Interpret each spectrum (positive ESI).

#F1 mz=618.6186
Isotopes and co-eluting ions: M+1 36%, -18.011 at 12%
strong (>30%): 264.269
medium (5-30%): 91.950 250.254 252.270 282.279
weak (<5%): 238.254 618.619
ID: Cer 18:1;O2/23:0, C41H81NO3, [M+H-H2O]+; ceramide by its class-specific fragments. RT 1051 s. CE 27.5.
Annotated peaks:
m/z 250.254 C17H32N+
m/z 252.270 C17H34N+
m/z 264.269 C18H34N+
m/z 282.279 C18H36NO+
m/z 618.619 precursor

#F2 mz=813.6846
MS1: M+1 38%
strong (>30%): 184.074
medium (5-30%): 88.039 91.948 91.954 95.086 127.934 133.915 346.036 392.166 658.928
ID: Level 3: SM 42:2;O2 | C47H93N2O6P | [M+H]+. Only the total of carbons and double bonds is known. RT 1075 s. CE 27.5.
Annotated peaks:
m/z 88.039 C3H6NO2+
m/z 95.086 C7H11+
m/z 184.074 C5H15NO4P+

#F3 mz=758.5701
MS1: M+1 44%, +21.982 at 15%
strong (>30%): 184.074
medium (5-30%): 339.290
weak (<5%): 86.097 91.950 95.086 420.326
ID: PC 34:2, C42H80NO8P, [M+H]+; phosphatidylcholine by its class-specific fragments. RT 981 s. CE 27.5.
Annotated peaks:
m/z 184.074 C5H15NO4P+
m/z 339.290 C21H39O3+

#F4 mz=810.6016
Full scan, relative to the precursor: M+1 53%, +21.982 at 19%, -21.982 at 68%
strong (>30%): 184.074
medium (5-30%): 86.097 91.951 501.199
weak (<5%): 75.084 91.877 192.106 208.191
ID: [M+H]+ of PC 38:4, C46H84NO8P (rule-based lipid annotation). RT 1032 s. CE 27.5.
Annotated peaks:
m/z 86.097 C5H12N+
m/z 184.074 C5H15NO4P+

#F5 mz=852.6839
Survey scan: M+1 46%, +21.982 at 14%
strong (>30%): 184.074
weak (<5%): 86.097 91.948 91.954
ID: ether phosphatidylcholine; PC O-42:4; C50H94NO7P; [M+H]+. RT 988 s. CE 27.5.
Annotated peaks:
m/z 184.074 C5H15NO4P+

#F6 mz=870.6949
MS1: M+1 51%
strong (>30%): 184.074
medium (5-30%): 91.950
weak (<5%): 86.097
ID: PC 42:2, C50H96NO8P, [M+H]+; phosphatidylcholine by its class-specific fragments. RT 1051 s. CE 27.5.
Annotated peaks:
m/z 184.074 C5H15NO4P+

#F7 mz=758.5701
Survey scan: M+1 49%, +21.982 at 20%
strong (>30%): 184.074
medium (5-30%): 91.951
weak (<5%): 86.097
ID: PC 34:2, C42H80NO8P, [M+H]+; phosphatidylcholine by its class-specific fragments. RT 956 s. CE 27.5.
Annotated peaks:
m/z 184.074 C5H15NO4P+

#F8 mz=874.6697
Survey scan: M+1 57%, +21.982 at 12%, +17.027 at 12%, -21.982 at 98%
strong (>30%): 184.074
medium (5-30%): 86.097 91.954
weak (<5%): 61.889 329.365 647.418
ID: Lipid: PC O-44:7 (C52H92NO7P, [M+H]+). RT 945 s. CE 27.5.
Annotated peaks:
m/z 86.097 C5H12N+
m/z 184.074 C5H15NO4P+

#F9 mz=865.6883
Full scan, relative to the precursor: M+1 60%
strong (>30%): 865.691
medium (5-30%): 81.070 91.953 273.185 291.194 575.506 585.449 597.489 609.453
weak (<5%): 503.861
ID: No annotation. RT 1019 s. CE 27.5.

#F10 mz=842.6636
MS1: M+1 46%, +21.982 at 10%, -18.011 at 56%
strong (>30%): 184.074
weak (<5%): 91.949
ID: Level 3: PC 40:2 | C48H92NO8P | [M+H]+. RT 936 s. CE 27.5.
Annotated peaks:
m/z 184.074 C5H15NO4P+

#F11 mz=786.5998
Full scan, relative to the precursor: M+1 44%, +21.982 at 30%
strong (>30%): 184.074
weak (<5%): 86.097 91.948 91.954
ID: Fragments are those of a phosphatidylcholine. Mass fits PC 36:2, C44H84NO8P, as [M+H]+. RT 1007 s. CE 27.5.
Annotated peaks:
m/z 184.074 C5H15NO4P+

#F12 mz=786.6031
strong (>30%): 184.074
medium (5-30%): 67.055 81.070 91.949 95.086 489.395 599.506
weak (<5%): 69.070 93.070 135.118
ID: The ion is C44H85NO8P+. RT 1053 s. CE 27.5.
Annotated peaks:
m/z 67.055 C5H7+
m/z 69.070 C5H9+
m/z 81.070 C6H9+
m/z 93.070 C7H9+
m/z 95.086 C7H11+
m/z 135.118 C10H15+
m/z 184.074 C5H15NO4P+
m/z 489.395 C31H53O4+

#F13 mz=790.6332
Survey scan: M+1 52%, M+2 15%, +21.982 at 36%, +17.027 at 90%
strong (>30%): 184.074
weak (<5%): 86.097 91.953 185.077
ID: Lipid: PC 36:0 (C44H88NO8P, [M+H]+). RT 936 s. CE 27.5.
Annotated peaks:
m/z 184.074 C5H15NO4P+

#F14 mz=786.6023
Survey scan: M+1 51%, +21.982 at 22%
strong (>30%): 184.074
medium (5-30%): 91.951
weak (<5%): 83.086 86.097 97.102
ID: phosphatidylcholine; PC 36:2; C44H84NO8P; [M+H]+. RT 983 s. CE 27.5.
Annotated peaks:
m/z 184.074 C5H15NO4P+

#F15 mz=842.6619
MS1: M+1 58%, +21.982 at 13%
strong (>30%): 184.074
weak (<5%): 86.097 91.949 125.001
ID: Level 3: PC 40:2 | C48H92NO8P | [M+H]+. Sum composition; the individual chains are not resolved. RT 960 s. CE 27.5.
Annotated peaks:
m/z 184.074 C5H15NO4P+

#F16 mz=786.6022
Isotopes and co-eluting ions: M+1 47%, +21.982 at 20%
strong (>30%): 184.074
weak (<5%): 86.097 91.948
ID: Level 3: PC 36:2 | C44H84NO8P | [M+H]+. RT 936 s. CE 27.5.
Annotated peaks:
m/z 184.074 C5H15NO4P+

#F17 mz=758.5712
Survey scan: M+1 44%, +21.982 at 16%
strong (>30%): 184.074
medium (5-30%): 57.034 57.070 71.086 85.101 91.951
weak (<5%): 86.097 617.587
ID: Lipid: PC 34:2 (C42H80NO8P, [M+H]+). RT 935 s. CE 27.5.
Annotated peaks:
m/z 57.034 C3H5O+
m/z 57.070 C4H9+
m/z 71.086 C5H11+
m/z 85.101 C6H13+
m/z 184.074 C5H15NO4P+
m/z 617.587 C41H77O3+ (CH4NO5P lost)

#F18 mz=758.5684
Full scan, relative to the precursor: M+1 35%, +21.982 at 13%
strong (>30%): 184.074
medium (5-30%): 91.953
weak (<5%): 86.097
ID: Lipid: PC 34:2 (C42H80NO8P, [M+H]+). RT 1004 s. CE 27.5.
Annotated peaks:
m/z 184.074 C5H15NO4P+

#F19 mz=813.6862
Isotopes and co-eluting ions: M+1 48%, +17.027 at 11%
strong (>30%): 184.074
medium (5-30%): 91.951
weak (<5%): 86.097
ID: Level 3: SM 42:2;O2 | C47H93N2O6P | [M+H]+. RT 983 s. CE 27.5.
Annotated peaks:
m/z 184.074 C5H15NO4P+

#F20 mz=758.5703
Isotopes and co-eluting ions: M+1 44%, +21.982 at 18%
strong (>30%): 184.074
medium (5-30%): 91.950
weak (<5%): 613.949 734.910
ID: phosphatidylcholine; PC 34:2; C42H80NO8P; [M+H]+. RT 1026 s. CE 27.5.
Annotated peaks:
m/z 184.074 C5H15NO4P+

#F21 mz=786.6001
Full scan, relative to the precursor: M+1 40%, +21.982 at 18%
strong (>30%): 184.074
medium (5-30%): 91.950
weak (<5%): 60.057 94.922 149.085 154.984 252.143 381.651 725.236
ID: PC 36:2, C44H84NO8P, [M+H]+; phosphatidylcholine by its class-specific fragments. RT 1077 s. CE 27.5.
Annotated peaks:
m/z 184.074 C5H15NO4P+

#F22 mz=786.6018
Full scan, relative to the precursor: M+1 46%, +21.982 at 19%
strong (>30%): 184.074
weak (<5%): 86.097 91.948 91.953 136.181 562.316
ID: Level 3: PC 36:2 | C44H84NO8P | [M+H]+. RT 1030 s. CE 27.5.
Annotated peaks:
m/z 184.074 C5H15NO4P+

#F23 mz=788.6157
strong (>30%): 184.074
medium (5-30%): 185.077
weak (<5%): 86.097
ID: Ion C44H87NO8P+, likely [M+H]+ of C44H86NO8P; structure open. Class: Glycerophospholipids. RT 937 s. CE 27.5.
Annotated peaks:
m/z 86.097 C5H12N+
m/z 184.074 C5H15NO4P+

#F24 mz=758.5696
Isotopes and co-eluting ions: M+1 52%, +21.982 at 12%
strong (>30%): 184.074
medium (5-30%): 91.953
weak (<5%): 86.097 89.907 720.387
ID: [M+H]+ of PC 34:2, C42H80NO8P (rule-based lipid annotation). RT 1047 s. CE 27.5.
Annotated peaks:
m/z 86.097 C5H12N+
m/z 184.074 C5H15NO4P+

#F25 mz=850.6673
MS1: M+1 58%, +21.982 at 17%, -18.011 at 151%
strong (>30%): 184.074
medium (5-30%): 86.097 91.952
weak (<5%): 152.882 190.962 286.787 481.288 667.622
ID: [M+H]+ of PC O-42:5, C50H92NO7P (rule-based lipid annotation). RT 928 s. CE 27.5.
Annotated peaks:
m/z 86.097 C5H12N+
m/z 184.074 C5H15NO4P+

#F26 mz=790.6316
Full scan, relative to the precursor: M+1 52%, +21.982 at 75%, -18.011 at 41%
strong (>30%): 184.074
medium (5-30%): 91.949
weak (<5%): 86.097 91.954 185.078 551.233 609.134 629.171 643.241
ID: Lipid: PC 36:0 (C44H88NO8P, [M+H]+). RT 960 s. CE 27.5.
Annotated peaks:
m/z 184.074 C5H15NO4P+

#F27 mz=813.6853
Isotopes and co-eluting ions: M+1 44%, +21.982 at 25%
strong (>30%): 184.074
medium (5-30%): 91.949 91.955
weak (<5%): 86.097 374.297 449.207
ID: sphingomyelin; SM 42:2;O2; C47H93N2O6P; [M+H]+. RT 1008 s. CE 27.5.
Annotated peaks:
m/z 86.097 C5H12N+
m/z 184.074 C5H15NO4P+

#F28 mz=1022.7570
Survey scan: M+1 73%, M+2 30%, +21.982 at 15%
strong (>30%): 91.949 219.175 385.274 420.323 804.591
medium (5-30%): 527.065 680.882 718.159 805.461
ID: Not annotated. RT 992 s. CE 27.5.

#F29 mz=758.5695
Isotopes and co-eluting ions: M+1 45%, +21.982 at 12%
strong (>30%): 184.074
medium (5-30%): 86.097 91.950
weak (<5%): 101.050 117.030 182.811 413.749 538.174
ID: PC 34:2, C42H80NO8P, [M+H]+; phosphatidylcholine by its class-specific fragments. RT 1070 s. CE 27.5.
Annotated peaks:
m/z 86.097 C5H12N+
m/z 184.074 C5H15NO4P+

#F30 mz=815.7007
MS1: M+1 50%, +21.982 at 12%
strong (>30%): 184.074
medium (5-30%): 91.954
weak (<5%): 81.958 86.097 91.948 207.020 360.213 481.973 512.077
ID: Fragments are those of a sphingomyelin. Mass fits SM 42:1;O2, C47H95N2O6P, as [M+H]+. Only the total of carbons and double bonds is known. RT 1077 s. CE 27.5.
Annotated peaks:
m/z 86.097 C5H12N+
m/z 184.074 C5H15NO4P+

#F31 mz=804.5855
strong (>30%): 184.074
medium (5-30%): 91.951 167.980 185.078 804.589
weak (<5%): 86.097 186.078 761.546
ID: The ion is C47H83NO7P+. RT 993 s. CE 27.5.
Annotated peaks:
m/z 86.097 C5H12N+
m/z 184.074 C5H15NO4P+
m/z 804.589 precursor

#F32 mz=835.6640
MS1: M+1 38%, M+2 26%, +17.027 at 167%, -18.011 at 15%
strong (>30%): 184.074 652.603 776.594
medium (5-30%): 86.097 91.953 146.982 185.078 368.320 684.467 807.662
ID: Ion C47H93N2NaO6P+, likely [M+Na]+ of C47H93N2O6P; structure open. RT 960 s. CE 27.5.
Annotated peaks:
m/z 86.097 C5H12N+
m/z 146.982 C2H5NaO4P+
m/z 776.594 C44H84NNaO6P+ (C3H9N lost)

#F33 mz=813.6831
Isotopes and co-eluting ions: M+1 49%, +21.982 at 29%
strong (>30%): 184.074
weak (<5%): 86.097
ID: [M+H]+ of SM 42:2;O2, C47H93N2O6P (rule-based lipid annotation). RT 960 s. CE 27.5.
Annotated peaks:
m/z 184.074 C5H15NO4P+

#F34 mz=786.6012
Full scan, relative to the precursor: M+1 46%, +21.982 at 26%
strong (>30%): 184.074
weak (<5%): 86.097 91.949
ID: Level 3: PC 36:2 | C44H84NO8P | [M+H]+. RT 960 s. CE 27.5.
Annotated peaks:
m/z 184.074 C5H15NO4P+

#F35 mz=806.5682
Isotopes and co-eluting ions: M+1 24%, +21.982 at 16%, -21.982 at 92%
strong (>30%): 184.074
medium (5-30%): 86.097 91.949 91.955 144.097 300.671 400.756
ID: Level 3: PC 38:6 | C46H80NO8P | [M+H]+. RT 1004 s. CE 27.5.
Annotated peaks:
m/z 86.097 C5H12N+
m/z 184.074 C5H15NO4P+

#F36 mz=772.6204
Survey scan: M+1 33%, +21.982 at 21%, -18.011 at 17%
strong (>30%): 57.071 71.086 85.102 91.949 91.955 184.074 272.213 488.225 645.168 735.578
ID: [M+H]+ of PC O-36:2, C44H86NO7P (rule-based lipid annotation). RT 974 s. CE 27.5.
Annotated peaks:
m/z 57.071 C4H9+
m/z 71.086 C5H11+
m/z 85.102 C6H13+
m/z 184.074 C5H15NO4P+

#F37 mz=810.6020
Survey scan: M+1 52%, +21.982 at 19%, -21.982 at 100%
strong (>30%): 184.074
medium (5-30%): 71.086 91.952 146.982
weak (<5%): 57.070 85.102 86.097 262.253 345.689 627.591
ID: Ion C46H85NO8P+, likely [M+H]+ of C46H84NO8P; structure open. RT 946 s. CE 27.5.
Annotated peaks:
m/z 71.086 C5H11+
m/z 86.097 C5H12N+
m/z 184.074 C5H15NO4P+
m/z 262.253 C18H32N+

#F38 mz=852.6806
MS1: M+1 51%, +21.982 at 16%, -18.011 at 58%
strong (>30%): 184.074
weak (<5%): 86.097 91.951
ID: Lipid: PC O-42:4 (C50H94NO7P, [M+H]+). RT 1010 s. CE 27.5.
Annotated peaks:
m/z 184.074 C5H15NO4P+

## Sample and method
Organism: Mus musculus
MS platform: Thermo Q Exactive Orbitrap
Sample metadata: material: blood plasma; medium: control diet; treatment: vehicle; diet: ctrl
Study: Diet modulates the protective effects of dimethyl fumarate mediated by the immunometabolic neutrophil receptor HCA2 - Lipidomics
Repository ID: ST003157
